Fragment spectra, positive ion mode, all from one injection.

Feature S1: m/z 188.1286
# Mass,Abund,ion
55.055,6,C4H7+
69.070,9,C5H9+
81.070,6,C6H9+
83.086,18,C6H11+
91.054,7,C7H7+
93.070,15,C7H9+
107.086,12,C8H11+
109.065,10,C7H9O+
110.068,4,
111.081,100,C7H11O+
112.084,5,
123.080,5,C8H11O+
125.096,85,C8H13O+
129.091,4,C7H13O2+
153.091,63,C9H13O2+
171.102,13,C9H15O3+
Assignment: The ion is C9H18NO3+. (p = 1.00). Observed at 155 s.

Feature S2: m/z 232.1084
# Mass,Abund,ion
70.065,2,C4H8N+
86.097,4,
94.029,21,C5H4NO+
95.085,2,C7H11+
97.065,5,C6H9O+
99.044,3,C5H7O2+
101.060,4,C5H9O2+
109.065,3,C7H9O+
109.076,3,C6H9N2+
109.102,3,
111.092,18,C6H11N2+
121.101,3,C9H13+
123.080,9,C8H11O+
137.071,5,C7H9N2O+
139.087,34,C7H11N2O+
169.085,2,
173.072,4,C10H9N2O+
175.087,13,C10H11N2O+
179.108,5,
204.114,6,C11H14N3O+
215.118,4,
232.109,100,C12H14N3O2+ (precursor)
Assignment: C12H14N3O2+; most likely C12H13N3O2 as [M+H]+. No structure assigned. (p = 0.97). Observed at 147 s.

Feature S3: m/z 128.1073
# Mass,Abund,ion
55.018,7,C3H3O+
55.055,9,C4H7+
57.034,6,C3H5O+
58.029,7,C2H4NO+
69.070,10,C5H9+
72.081,70,C4H10N+
81.070,5,C6H9+
83.086,5,C6H11+
97.065,12,C6H9O+
100.024,5,
105.003,4,
109.065,3,
128.107,100,C7H14NO+ (precursor)
Assignment: The ion is C7H14NO+. (p = 0.99). Observed at 153 s.

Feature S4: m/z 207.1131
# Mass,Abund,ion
70.066,83,C4H8N+
84.960,5,
110.072,10,
112.076,100,C6H10NO+
118.065,13,C8H8N+
140.071,12,C7H10NO2+
148.076,5,C9H10NO+
162.091,6,C10H12NO+
163.087,4,C9H11N2O+
165.102,8,C9H13N2O+
179.118,6,C10H15N2O+
189.103,5,C11H13N2O+
190.086,6,C11H12NO2+
190.123,4,
207.113,22,C11H15N2O2+ (precursor)
Assignment: C11H15N2O2+; most likely C11H14N2O2 as [M+H]+. No structure assigned. (p = 0.95). Observed at 152 s.
Candidates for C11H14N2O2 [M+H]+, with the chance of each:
- CC(=O)N1CCCC1C(=O)c1ccc[nH]1 (in silico) 15%
- something else 85%

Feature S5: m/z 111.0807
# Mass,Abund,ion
55.018,4,C3H3O+
55.055,13,C4H7+
67.055,4,C5H7+
69.070,4,C5H9+
80.080,3,
83.061,3,
83.086,6,C6H11+
86.993,4,
87.004,8,
91.054,6,
93.070,24,C7H9+
100.024,4,
105.004,7,
106.004,4,
106.072,3,
107.001,3,
111.081,100,C7H11O+ (precursor)
Assignment: The ion is C7H11O+. (p = 1.00). Observed at 145 s.

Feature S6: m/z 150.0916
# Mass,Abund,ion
91.054,14,C7H7+
105.070,100,C8H9+
133.065,4,C9H9O+
150.092,14,C9H12NO+ (precursor)
Assignment: The ion is C9H12NO+. (p = 1.00). Observed at 155 s.

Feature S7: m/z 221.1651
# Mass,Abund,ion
70.065,4,C4H8N+
86.060,3,C4H8NO+
105.070,4,C8H9+
120.081,11,C8H10N+
133.065,4,C9H9O+
147.080,3,C10H11O+
148.076,12,C9H10NO+
162.091,5,C10H12NO+
176.107,3,C11H14NO+
192.139,12,C12H18NO+
193.134,3,C11H17N2O+
203.082,5,
203.155,3,C13H19N2+
204.139,65,C13H18NO+
205.142,4,
221.165,100,C13H21N2O+ (precursor)
Assignment: C13H21N2O+; most likely C13H20N2O as [M+H]+. No structure assigned. (p = 0.85). Observed at 158 s.

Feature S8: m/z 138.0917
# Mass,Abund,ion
55.055,31,C4H7+
67.054,9,C5H7+
69.034,61,C4H5O+
69.070,15,C5H9+
70.066,53,C4H8N+
72.081,46,C4H10N+
81.070,13,C6H9+
83.086,9,C6H11+
84.081,11,C5H10N+
90.905,8,
93.070,10,C7H9+
93.934,8,
95.086,31,C7H11+
97.065,18,C6H9O+
98.060,100,C5H8NO+
98.096,9,
98.976,8,
111.968,21,
112.076,10,C6H10NO+
112.112,16,
122.097,10,
123.081,10,
Assignment: The ion is C8H12NO+. (p = 0.97). Observed at 152 s.

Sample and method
Source: Homo sapiens
Instrument: Q Exactive
Study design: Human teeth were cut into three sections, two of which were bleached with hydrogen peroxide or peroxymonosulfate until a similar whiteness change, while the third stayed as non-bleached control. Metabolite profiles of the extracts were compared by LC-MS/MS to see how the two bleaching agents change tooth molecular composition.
Sample metadata: method: C18 LC-MS/MS positive mode DDA, Q Exactive; treatment: hydrogen peroxide bleaching; material: tooth crown (enamel and dentin)
Dataset: phase 3 300 human teeth samples
MassIVE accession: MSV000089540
